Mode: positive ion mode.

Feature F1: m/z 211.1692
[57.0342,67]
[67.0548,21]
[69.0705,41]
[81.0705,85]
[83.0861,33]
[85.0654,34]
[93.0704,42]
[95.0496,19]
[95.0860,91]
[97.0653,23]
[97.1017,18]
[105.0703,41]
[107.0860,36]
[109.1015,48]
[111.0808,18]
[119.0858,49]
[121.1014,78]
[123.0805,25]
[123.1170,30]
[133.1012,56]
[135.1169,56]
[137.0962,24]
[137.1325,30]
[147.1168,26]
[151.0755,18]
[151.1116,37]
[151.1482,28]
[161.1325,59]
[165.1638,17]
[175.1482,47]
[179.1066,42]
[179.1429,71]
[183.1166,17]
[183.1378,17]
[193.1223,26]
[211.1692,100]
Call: The ion is C13H23O2+. Confidence 1.00. Observed at 520 s.

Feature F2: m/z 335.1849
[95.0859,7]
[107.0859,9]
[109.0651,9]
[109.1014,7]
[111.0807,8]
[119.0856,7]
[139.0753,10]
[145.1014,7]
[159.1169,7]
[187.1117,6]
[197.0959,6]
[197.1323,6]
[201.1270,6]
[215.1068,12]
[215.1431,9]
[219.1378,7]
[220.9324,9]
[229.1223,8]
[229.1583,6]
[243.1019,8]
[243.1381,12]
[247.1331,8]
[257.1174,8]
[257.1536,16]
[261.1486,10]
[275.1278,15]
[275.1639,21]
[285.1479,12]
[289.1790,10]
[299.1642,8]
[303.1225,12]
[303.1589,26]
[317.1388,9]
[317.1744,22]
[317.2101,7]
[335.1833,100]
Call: No confident match or formula. Observed at 523 s.

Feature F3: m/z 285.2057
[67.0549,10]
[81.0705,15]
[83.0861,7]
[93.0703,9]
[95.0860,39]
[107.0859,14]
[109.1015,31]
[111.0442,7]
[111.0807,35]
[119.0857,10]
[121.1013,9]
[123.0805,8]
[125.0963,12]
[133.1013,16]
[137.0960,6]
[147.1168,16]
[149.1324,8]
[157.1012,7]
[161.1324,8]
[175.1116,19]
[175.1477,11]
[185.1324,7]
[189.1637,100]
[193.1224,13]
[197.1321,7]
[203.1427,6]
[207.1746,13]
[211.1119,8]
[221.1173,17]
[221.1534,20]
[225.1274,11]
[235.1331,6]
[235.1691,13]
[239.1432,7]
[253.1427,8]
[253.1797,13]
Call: The ion is C16H29O4+. Confidence 1.00. Observed at 522 s.

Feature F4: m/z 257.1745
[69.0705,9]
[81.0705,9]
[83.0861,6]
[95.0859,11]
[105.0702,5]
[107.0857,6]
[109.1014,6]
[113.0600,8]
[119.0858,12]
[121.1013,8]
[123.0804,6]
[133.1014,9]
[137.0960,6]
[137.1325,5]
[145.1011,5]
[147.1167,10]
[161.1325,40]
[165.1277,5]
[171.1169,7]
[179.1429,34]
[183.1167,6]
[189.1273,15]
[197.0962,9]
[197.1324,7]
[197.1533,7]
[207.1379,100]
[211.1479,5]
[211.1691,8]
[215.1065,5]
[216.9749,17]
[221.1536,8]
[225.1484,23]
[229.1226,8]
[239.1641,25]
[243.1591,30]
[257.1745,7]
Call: The ion is C14H25O4+. Confidence 1.00. Observed at 522 s.

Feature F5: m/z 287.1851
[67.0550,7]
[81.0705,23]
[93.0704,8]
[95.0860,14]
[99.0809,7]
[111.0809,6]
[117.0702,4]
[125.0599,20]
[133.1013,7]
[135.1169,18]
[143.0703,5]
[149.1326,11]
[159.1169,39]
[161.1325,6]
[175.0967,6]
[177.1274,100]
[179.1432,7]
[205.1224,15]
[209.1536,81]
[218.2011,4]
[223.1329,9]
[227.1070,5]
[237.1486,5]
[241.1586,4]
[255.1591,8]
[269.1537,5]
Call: C15H27O5+; most likely C15H26O5 as [M+H]+. No structure assigned. Confidence 0.97. Observed at 517 s.

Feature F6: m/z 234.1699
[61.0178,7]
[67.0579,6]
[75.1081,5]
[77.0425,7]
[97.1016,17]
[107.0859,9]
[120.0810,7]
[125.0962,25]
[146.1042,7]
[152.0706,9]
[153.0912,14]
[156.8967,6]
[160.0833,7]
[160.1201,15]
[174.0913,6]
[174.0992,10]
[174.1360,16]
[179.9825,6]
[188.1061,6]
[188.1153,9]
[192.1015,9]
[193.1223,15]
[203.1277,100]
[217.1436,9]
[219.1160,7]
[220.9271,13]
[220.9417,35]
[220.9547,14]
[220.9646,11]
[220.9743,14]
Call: C11H24NO4+; most likely C11H20O4 as [M+NH4]+. No structure assigned. Confidence 0.90. Observed at 522 s.

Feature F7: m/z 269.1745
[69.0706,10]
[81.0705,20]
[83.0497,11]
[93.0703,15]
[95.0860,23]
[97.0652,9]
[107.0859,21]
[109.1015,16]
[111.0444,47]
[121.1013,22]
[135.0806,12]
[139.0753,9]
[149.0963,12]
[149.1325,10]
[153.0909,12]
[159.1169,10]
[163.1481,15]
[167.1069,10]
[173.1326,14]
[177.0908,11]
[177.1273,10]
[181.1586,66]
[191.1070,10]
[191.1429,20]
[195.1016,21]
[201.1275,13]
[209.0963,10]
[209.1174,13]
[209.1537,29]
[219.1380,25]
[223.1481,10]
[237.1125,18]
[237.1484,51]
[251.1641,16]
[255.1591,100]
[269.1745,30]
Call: The ion is C15H25O4+. Confidence 0.99. Observed at 521 s.

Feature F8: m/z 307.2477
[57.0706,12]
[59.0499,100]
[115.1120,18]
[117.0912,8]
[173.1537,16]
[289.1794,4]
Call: C16H35O5+; most likely C16H34O5 as [M+H]+. No structure assigned. Confidence 0.99. Observed at 518 s.
Possible structures for C16H34O5 [M+H]+ (probability): 3-[3-[3-(3-butoxypropoxy)propoxy]propoxy]propan-1-ol, CCCCOCCCOCCCOCCCOCCCO: 0.18 | CCCCOCC(C)OCC(C)OCC(C)OCC(C)O: 0.13 | none of these: 0.69

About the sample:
Source given for the study: environmental samples
Material: algae extract 15% in marine DOM
Method: laboratory 8
Extract: PPL solid-phase extraction
Dataset: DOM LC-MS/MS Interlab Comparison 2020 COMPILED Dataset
